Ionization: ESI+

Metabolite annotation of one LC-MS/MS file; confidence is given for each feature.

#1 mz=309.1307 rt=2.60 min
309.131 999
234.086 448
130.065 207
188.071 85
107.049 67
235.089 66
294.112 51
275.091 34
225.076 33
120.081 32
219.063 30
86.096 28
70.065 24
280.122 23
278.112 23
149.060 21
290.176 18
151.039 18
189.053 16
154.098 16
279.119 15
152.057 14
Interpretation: C14H22NaO6+; most likely C14H22O6 as [M+Na]+. No structure assigned. (p = 0.91).
Possible structures for C14H22O6 [M+Na]+ (probability): COc1cc(CCCO)cc(OC)c1OC(CO)CO, p=0.34 | other, p=0.66

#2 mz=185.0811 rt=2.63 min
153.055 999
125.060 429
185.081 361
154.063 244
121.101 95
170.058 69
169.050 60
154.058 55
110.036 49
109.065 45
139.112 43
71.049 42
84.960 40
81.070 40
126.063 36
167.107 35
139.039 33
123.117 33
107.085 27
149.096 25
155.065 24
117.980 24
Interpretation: C9H13O4+; most likely C9H12O4 as [M+H]+. No structure assigned. (p = 0.99).
Possible structures for C9H12O4 [M+H]+ (probability): 2,4,5-trimethoxyphenol, COc1cc(OC)c(OC)cc1O, p=0.20 | 3,4,5-Trimethoxyphenol, COc1cc(O)cc(OC)c1OC, p=0.08 | other, p=0.72

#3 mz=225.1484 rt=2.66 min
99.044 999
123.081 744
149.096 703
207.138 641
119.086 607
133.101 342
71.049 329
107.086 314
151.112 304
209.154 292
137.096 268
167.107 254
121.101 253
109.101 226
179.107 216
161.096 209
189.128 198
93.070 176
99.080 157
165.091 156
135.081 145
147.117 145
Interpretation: C13H21O3+; most likely C13H20O3 as [M+H]+. No structure assigned. (p = 0.86)
